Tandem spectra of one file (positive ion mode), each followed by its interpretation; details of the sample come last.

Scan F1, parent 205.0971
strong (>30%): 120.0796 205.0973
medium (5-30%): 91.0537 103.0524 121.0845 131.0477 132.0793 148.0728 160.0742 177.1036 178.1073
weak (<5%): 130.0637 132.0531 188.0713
The ion is C11H13N2O2+. Class: Carboxylic acids and derivatives. Eluted at 79 s.
Assigned peaks: m/z 91.0537 C7H7+; m/z 103.0524 C8H7+; m/z 120.0796 C8H10N+ (loss of C3H3NO2); m/z 130.0637 C9H8N+ (loss of C2H5NO2); m/z 131.0477 C9H7O+ (loss of C2H6N2O); m/z 132.0793 C9H10N+ (loss of C2H3NO2); m/z 160.0742 C10H10NO+ (loss of CH3NO); m/z 177.1036 C10H13N2O+ (loss of CO); m/z 188.0713 C11H10NO2+ (loss of NH3); m/z 205.0973 C11H13N2O2+ (precursor)

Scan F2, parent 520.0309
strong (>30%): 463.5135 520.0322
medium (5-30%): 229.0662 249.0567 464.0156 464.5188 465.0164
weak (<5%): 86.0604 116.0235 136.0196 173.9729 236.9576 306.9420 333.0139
Not annotated. Eluted at 221 s.

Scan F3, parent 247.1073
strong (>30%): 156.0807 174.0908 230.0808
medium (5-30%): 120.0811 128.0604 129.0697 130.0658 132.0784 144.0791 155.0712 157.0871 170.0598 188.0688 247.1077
The ion is C13H15N2O3+. Eluted at 72 s.
Assigned peaks: m/z 120.0811 C8H10N+; m/z 129.0697 C10H9+; m/z 130.0658 C9H8N+; m/z 144.0791 C10H10N+; m/z 155.0712 C8H11O3+ (loss of C5H4N2); m/z 156.0807 C11H10N+ (loss of C2H5NO3); m/z 170.0598 C11H8NO+ (loss of C2H7NO2); m/z 174.0908 C11H12NO+ (loss of C2H3NO2); m/z 188.0688 C11H10NO2+ (loss of C2H5NO); m/z 230.0808 C13H12NO3+ (loss of NH3); m/z 247.1077 C13H15N2O3+ (precursor)

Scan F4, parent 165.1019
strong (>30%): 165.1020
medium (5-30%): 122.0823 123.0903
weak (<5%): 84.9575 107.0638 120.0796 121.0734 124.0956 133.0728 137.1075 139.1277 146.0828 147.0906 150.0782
Ion C9H13N2O+, likely [M+H]+ of C9H12N2O; structure open. Class: Diazines. Eluted at 112 s.
Assigned peaks: m/z 120.0796 C8H10N+ (loss of CH3NO); m/z 123.0903 C7H11N2+ (loss of C2H2O); m/z 137.1075 C8H13N2+ (loss of CO); m/z 147.0906 C9H11N2+ (loss of H2O); m/z 165.1020 C9H13N2O+ (precursor)

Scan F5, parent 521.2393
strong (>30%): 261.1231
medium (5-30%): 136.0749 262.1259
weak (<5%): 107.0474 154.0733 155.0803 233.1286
The ion is C28H33N4O6+. Class: Carboxylic acids and derivatives. Eluted at 78 s.
Assigned peaks: m/z 136.0749 C8H10NO+; m/z 155.0803 C7H11N2O2+; m/z 261.1231 C14H17N2O3+

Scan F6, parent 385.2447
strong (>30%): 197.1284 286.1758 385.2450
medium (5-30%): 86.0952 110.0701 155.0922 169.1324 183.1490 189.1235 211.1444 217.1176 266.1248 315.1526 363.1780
Ion C18H33N4O5+, likely [M+H]+ of C18H32N4O5; structure open. Class: Polypeptides. Eluted at 98 s.
Chance of each structure for C18H32N4O5 [M+H]+: 15% CC(C)CC(NC(=O)C1CCCN1C(=O)C(N)C(C)C)C(=O)NCC(=O)O (in silico); 4% CCC(C)C(NC(=O)C1CCCN1C(=O)C(N)C(C)C)C(=O)NCC(=O)O (in silico); 81% not listed
Assigned peaks: m/z 86.0952 C5H12N+; m/z 110.0701 C5H8N3+; m/z 155.0922 C6H11N4O+; m/z 169.1324 C9H17N2O+; m/z 183.1490 C10H19N2O+; m/z 189.1235 C8H17N2O3+; m/z 197.1284 C10H17N2O2+; m/z 211.1444 C11H19N2O2+; m/z 217.1176 C9H17N2O4+; m/z 286.1758 C13H24N3O4+ (loss of C5H9NO); m/z 385.2450 C18H33N4O5+ (precursor)

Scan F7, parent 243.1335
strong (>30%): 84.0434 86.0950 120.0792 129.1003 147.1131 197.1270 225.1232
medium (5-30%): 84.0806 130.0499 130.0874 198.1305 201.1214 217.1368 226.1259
Ion C11H19N2O4+, likely [M+H]+ of C11H18N2O4; structure open. Class: Carboxylic acids and derivatives. Eluted at 119 s.
Chance of each structure for C11H18N2O4 [M+H]+: 38% CC(C)CC1NC(=O)C(CCC(=O)O)NC1=O; 6% Pyroglutamylleucine, CC(C)CC(NC(=O)C1CCC(=O)N1)C(=O)O; 6% 3-(5-butan-2-yl-3,6-dioxopiperazin-2-yl)propanoic acid, CCC(C)C1NC(=O)C(CCC(=O)O)NC1=O; 50% not listed
Assigned peaks: m/z 84.0434 C4H6NO+; m/z 84.0806 C5H10N+; m/z 86.0950 C5H12N+; m/z 120.0792 C8H10N+; m/z 129.1003 C6H13N2O+; m/z 130.0499 C5H8NO3+; m/z 130.0874 C6H12NO2+; m/z 147.1131 C6H15N2O2+ (loss of C5H4O2); m/z 197.1270 C10H17N2O2+ (loss of CH2O2); m/z 201.1214 C9H17N2O3+ (loss of C2H2O); m/z 225.1232 C11H17N2O3+ (loss of H2O)

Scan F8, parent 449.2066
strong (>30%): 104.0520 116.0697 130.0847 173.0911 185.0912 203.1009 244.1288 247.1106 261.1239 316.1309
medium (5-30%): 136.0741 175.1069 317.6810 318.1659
Ion C18H33N4O7S+, likely [M+H]+ of C18H32N4O7S; structure open. Class: Carboxylic acids and derivatives. Eluted at 73 s.
Chance of each structure for C18H32N4O7S [M+H]+: 47% CSCCC(NC(=O)C(NC(=O)C(N)C(C)O)C(C)O)C(=O)N1CCCC1C(=O)O; 53% not listed
Assigned peaks: m/z 104.0520 C4H10NS+; m/z 116.0697 C5H10NO2+; m/z 173.0911 C7H13N2O3+; m/z 175.1069 C7H15N2O3+; m/z 185.0912 C8H13N2O3+; m/z 203.1009 C8H15N2O4+; m/z 244.1288 C10H18N3O4+; m/z 247.1106 C10H19N2O3S+; m/z 261.1239 C11H21N2O3S+

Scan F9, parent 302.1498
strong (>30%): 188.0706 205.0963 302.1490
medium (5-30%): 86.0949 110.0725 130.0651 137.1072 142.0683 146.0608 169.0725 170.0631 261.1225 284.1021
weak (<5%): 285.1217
The ion is C16H20N3O3+. Class: Carboxylic acids and derivatives. Eluted at 83 s.
Assigned peaks: m/z 86.0949 C5H12N+; m/z 130.0651 C9H8N+; m/z 137.1072 C8H13N2+; m/z 146.0608 C9H8NO+; m/z 188.0706 C11H10NO2+; m/z 205.0963 C11H13N2O2+ (loss of C5H7NO); m/z 261.1225 C14H17N2O3+ (loss of C2H3N); m/z 285.1217 C16H17N2O3+ (loss of NH3); m/z 302.1490 C16H20N3O3+ (precursor)

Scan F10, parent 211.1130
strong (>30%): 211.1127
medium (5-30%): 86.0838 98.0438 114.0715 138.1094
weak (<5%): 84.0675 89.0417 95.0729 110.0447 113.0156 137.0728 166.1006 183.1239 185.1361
Not annotated. Eluted at 394 s.

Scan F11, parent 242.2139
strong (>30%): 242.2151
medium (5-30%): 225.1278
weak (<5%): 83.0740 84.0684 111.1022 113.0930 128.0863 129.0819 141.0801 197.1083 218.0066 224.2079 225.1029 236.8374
No confident match or formula. Eluted at 398 s.

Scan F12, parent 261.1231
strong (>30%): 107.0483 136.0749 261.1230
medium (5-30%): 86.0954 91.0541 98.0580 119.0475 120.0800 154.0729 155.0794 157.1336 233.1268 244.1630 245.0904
The ion is C14H17N2O3+. Class: Carboxylic acids and derivatives. May be an in-source fragment. Eluted at 73 s.
Assigned peaks: m/z 86.0954 C5H12N+; m/z 91.0541 C7H7+; m/z 107.0483 C7H7O+; m/z 119.0475 C8H7O+; m/z 120.0800 C8H10N+; m/z 136.0749 C8H10NO+; m/z 233.1268 C13H17N2O2+ (loss of CO); m/z 245.0904 C13H13N2O3+ (loss of CH4); m/z 261.1230 C14H17N2O3+ (precursor)

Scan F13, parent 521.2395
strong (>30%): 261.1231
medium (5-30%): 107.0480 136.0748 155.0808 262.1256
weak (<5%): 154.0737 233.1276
The ion is C28H33N4O6+. Class: Carboxylic acids and derivatives. Eluted at 77 s.
Assigned peaks: m/z 107.0480 C7H7O+; m/z 136.0748 C8H10NO+; m/z 155.0808 C7H11N2O2+; m/z 261.1231 C14H17N2O3+

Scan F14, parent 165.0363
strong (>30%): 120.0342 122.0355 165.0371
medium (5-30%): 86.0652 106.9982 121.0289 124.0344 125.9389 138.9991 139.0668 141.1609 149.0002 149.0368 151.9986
No confident match or formula. Eluted at 228 s.

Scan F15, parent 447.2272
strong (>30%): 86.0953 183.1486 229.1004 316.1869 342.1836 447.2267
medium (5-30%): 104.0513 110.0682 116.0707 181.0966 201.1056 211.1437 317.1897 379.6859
Ion C19H35N4O6S+, likely [M+H]+ of C19H34N4O6S; structure open. Eluted at 105 s.
Chance of each structure for C19H34N4O6S [M+H]+: 8% CSCCC(N)C(=O)N1CCCC1C(=O)NC(CC(C)C)C(=O)NC(CO)C(=O)O (in silico); 7% CCC(C)C(NC(=O)C1CCCN1C(=O)C(N)CCSC)C(=O)NC(CO)C(=O)O (in silico); 85% not listed
Assigned peaks: m/z 86.0953 C5H12N+; m/z 104.0513 C4H10NS+; m/z 116.0707 C5H10NO2+; m/z 181.0966 C9H13N2O2+; m/z 183.1486 C10H19N2O+; m/z 201.1056 C9H17N2OS+; m/z 211.1437 C11H19N2O2+; m/z 316.1869 C14H26N3O5+; m/z 447.2267 C19H35N4O6S+ (precursor)

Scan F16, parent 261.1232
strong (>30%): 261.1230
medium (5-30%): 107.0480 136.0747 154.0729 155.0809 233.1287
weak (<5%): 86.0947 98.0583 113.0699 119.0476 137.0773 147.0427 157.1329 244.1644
Level 3: C14H16N2O3 | [M+H]+ | cyclo(tyrosyl-prolyl) or isomer | O=C1C(Cc2ccc(O)cc2)N=C(O)C2CCCN12. Compound class: Organic acids and derivatives / Carboxylic acids and derivatives. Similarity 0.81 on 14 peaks. Eluted at 76 s.
Assigned peaks: m/z 98.0583 C5H8NO+; m/z 107.0480 C7H7O+; m/z 113.0699 C5H9N2O+; m/z 119.0476 C8H7O+; m/z 136.0747 C8H10NO+; m/z 147.0427 C9H7O2+; m/z 155.0809 C7H11N2O2+; m/z 233.1287 C13H17N2O2+ (loss of CO); m/z 261.1230 C14H17N2O3+ (precursor)

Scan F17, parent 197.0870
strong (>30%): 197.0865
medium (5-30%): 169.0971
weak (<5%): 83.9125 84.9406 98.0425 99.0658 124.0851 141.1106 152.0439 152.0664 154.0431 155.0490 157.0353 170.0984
Unknown. Eluted at 352 s.

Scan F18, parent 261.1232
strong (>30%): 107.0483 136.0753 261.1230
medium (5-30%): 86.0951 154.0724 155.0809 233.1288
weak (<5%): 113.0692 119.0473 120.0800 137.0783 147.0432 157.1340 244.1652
Level 3: C14H16N2O3 | [M+H]+ | cyclo(tyrosyl-prolyl) or isomer | O=C1C(Cc2ccc(O)cc2)N=C(O)C2CCCN12. Class: Organic acids and derivatives > Carboxylic acids and derivatives. Eluted at 74 s.
Assigned peaks: m/z 107.0483 C7H7O+; m/z 113.0692 C5H9N2O+; m/z 119.0473 C8H7O+; m/z 136.0753 C8H10NO+; m/z 147.0432 C9H7O2+; m/z 155.0809 C7H11N2O2+; m/z 233.1288 C13H17N2O2+ (loss of CO); m/z 261.1230 C14H17N2O3+ (precursor)

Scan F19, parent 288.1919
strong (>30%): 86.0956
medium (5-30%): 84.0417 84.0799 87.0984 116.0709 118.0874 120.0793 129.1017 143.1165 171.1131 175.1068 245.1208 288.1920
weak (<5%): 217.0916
Ion C13H26N3O4+, likely [M+H]+ of C13H25N3O4; structure open. Class: Polypeptides. Eluted at 94 s.
Chance of each structure for C13H25N3O4 [M+H]+: 28% Leu-Gly-Val, CC(C)CC(N)C(=O)NCC(=O)NC(C(=O)O)C(C)C; 17% Ile-Gly-Val, CCC(C)C(N)C(=O)NCC(=O)NC(C(=O)O)C(C)C; 55% not listed
Assigned peaks: m/z 84.0799 C5H10N+; m/z 86.0956 C5H12N+; m/z 116.0709 C5H10NO2+; m/z 118.0874 C5H12NO2+; m/z 120.0793 C8H10N+; m/z 129.1017 C6H13N2O+; m/z 143.1165 C7H15N2O+; m/z 171.1131 C8H15N2O2+; m/z 175.1068 C7H15N2O3+; m/z 288.1920 C13H26N3O4+ (precursor)

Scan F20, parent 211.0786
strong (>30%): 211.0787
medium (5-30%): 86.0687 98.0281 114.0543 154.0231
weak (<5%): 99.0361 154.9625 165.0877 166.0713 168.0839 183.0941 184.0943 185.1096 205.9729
No confident match or formula. Eluted at 293 s.

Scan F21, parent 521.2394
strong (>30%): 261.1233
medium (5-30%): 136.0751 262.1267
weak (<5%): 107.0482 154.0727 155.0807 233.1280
The ion is C28H33N4O6+. Class: Carboxylic acids and derivatives. Eluted at 84 s.
Assigned peaks: m/z 136.0751 C8H10NO+; m/z 155.0807 C7H11N2O2+; m/z 261.1233 C14H17N2O3+

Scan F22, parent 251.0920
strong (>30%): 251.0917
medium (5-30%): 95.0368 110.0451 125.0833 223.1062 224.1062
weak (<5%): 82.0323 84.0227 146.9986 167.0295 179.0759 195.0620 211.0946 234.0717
Unassigned. Eluted at 340 s.

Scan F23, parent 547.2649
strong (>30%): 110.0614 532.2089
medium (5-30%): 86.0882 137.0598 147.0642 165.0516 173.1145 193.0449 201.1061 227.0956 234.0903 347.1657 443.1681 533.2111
No annotation. Eluted at 129 s.

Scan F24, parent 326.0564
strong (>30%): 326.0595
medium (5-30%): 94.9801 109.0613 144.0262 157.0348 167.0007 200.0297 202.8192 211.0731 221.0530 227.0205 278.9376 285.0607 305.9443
Unassigned. Eluted at 247 s.

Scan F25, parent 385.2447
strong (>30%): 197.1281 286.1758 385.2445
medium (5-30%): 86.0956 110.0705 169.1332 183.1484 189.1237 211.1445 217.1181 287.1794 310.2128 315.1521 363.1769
Ion C18H33N4O5+, likely [M+H]+ of C18H32N4O5; structure open. Class: Polypeptides. Eluted at 101 s.
Chance of each structure for C18H32N4O5 [M+H]+: 17% CC(C)CC(NC(=O)C1CCCN1C(=O)C(N)C(C)C)C(=O)NCC(=O)O (in silico); 5% CCC(C)C(NC(=O)C1CCCN1C(=O)C(N)C(C)C)C(=O)NCC(=O)O (in silico); 78% not listed
Assigned peaks: m/z 86.0956 C5H12N+; m/z 110.0705 C5H8N3+; m/z 169.1332 C9H17N2O+; m/z 183.1484 C10H19N2O+; m/z 189.1237 C8H17N2O3+; m/z 197.1281 C10H17N2O2+; m/z 211.1445 C11H19N2O2+; m/z 217.1181 C9H17N2O4+; m/z 286.1758 C13H24N3O4+ (loss of C5H9NO); m/z 310.2128 C16H28N3O3+ (loss of C2H5NO2); m/z 385.2445 C18H33N4O5+ (precursor)

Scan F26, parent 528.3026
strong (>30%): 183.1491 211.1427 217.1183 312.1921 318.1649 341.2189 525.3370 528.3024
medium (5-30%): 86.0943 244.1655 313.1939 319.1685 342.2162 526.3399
Ion C24H42N5O8+, likely [M+H]+ of C24H41N5O8; structure open. Class: Polypeptides. Eluted at 81 s.
Assigned peaks: m/z 183.1491 C10H19N2O+; m/z 211.1427 C11H19N2O2+; m/z 217.1183 C9H17N2O4+; m/z 244.1655 C11H22N3O3+; m/z 312.1921 C15H26N3O4+; m/z 318.1649 C13H24N3O6+; m/z 342.2162 C15H28N5O4+; m/z 528.3024 C24H42N5O8+ (precursor)

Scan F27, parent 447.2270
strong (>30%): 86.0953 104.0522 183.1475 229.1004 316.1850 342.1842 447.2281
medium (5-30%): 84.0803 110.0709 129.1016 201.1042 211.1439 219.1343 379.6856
Ion C19H35N4O6S+, likely [M+H]+ of C19H34N4O6S; structure open. Eluted at 104 s.
Chance of each structure for C19H34N4O6S [M+H]+: 8% CSCCC(N)C(=O)N1CCCC1C(=O)NC(CC(C)C)C(=O)NC(CO)C(=O)O (in silico); 7% CCC(C)C(NC(=O)C1CCCN1C(=O)C(N)CCSC)C(=O)NC(CO)C(=O)O (in silico); 85% not listed
Assigned peaks: m/z 84.0803 C5H10N+; m/z 86.0953 C5H12N+; m/z 104.0522 C4H10NS+; m/z 110.0709 C5H8N3+; m/z 129.1016 C6H13N2O+; m/z 183.1475 C10H19N2O+; m/z 201.1042 C9H17N2OS+; m/z 211.1439 C11H19N2O2+; m/z 219.1343 C9H19N2O4+; m/z 342.1842 C16H28N3O3S+; m/z 447.2281 C19H35N4O6S+ (precursor)

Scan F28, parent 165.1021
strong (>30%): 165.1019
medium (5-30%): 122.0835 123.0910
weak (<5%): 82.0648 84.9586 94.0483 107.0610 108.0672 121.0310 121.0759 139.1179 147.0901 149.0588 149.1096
Ion C9H13N2O+, likely [M+H]+ of C9H12N2O; structure open. Class: Diazines. Eluted at 113 s.
Assigned peaks: m/z 82.0648 C5H8N+ (loss of C4H5NO); m/z 121.0759 C7H9N2+ (loss of C2H4O); m/z 123.0910 C7H11N2+ (loss of C2H2O); m/z 147.0901 C9H11N2+ (loss of H2O); m/z 165.1019 C9H13N2O+ (precursor)

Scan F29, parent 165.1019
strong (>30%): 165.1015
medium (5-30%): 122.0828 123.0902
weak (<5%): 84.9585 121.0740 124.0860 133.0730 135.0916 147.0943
Ion C9H13N2O+, likely [M+H]+ of C9H12N2O; structure open. Class: Diazines. Eluted at 114 s.
Assigned peaks: m/z 123.0902 C7H11N2+ (loss of C2H2O); m/z 135.0916 C8H11N2+ (loss of CH2O); m/z 165.1015 C9H13N2O+ (precursor)

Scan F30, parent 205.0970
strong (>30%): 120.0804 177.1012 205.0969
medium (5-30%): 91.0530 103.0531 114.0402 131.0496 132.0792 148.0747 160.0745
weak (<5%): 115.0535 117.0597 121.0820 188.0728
The ion is C11H13N2O2+. Class: Carboxylic acids and derivatives. Eluted at 78 s.
Assigned peaks: m/z 91.0530 C7H7+; m/z 103.0531 C8H7+; m/z 120.0804 C8H10N+ (loss of C3H3NO2); m/z 131.0496 C9H7O+ (loss of C2H6N2O); m/z 132.0792 C9H10N+ (loss of C2H3NO2); m/z 148.0747 C9H10NO+ (loss of C2H3NO); m/z 160.0745 C10H10NO+ (loss of CH3NO); m/z 177.1012 C10H13N2O+ (loss of CO); m/z 205.0969 C11H13N2O2+ (precursor)

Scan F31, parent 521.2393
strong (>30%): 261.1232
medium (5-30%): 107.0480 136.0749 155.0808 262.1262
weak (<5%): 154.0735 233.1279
The ion is C28H33N4O6+. Class: Carboxylic acids and derivatives. Eluted at 83 s.
Assigned peaks: m/z 107.0480 C7H7O+; m/z 136.0749 C8H10NO+; m/z 155.0808 C7H11N2O2+; m/z 261.1232 C14H17N2O3+

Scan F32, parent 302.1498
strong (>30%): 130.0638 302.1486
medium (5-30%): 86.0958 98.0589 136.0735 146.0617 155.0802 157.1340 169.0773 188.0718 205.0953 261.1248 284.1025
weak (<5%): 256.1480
The ion is C16H20N3O3+. Class: Carboxylic acids and derivatives. Eluted at 84 s.
Assigned peaks: m/z 86.0958 C5H12N+; m/z 98.0589 C5H8NO+; m/z 130.0638 C9H8N+; m/z 155.0802 C7H11N2O2+; m/z 169.0773 C11H9N2+; m/z 188.0718 C11H10NO2+; m/z 205.0953 C11H13N2O2+ (loss of C5H7NO); m/z 261.1248 C14H17N2O3+ (loss of C2H3N); m/z 302.1486 C16H20N3O3+ (precursor)

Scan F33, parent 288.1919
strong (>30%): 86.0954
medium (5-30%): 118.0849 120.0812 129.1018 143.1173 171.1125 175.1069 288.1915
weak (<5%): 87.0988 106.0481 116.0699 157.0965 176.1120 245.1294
Ion C13H26N3O4+, likely [M+H]+ of C13H25N3O4; structure open. Class: Polypeptides. Eluted at 94 s.
Chance of each structure for C13H25N3O4 [M+H]+: 28% Leu-Gly-Val, CC(C)CC(N)C(=O)NCC(=O)NC(C(=O)O)C(C)C; 17% Ile-Gly-Val, CCC(C)C(N)C(=O)NCC(=O)NC(C(=O)O)C(C)C; 55% not listed
Assigned peaks: m/z 86.0954 C5H12N+; m/z 116.0699 C5H10NO2+; m/z 118.0849 C5H12NO2+; m/z 120.0812 C8H10N+; m/z 129.1018 C6H13N2O+; m/z 143.1173 C7H15N2O+; m/z 171.1125 C8H15N2O2+; m/z 175.1069 C7H15N2O3+; m/z 288.1915 C13H26N3O4+ (precursor)

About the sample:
Species: Escherichia coli
Mass spectrometer: maXis 4G
Study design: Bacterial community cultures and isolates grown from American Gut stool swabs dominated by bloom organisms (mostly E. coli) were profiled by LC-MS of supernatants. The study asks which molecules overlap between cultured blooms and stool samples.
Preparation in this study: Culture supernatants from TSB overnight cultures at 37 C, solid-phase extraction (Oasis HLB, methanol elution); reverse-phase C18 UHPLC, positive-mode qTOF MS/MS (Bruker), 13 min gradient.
Material: culture supernatant
Medium: tryptic soy broth
Extract: solid-phase extraction, methanol eluate
Project: AMG Bloom Attack
Tags: bacteria, cultures, bloom
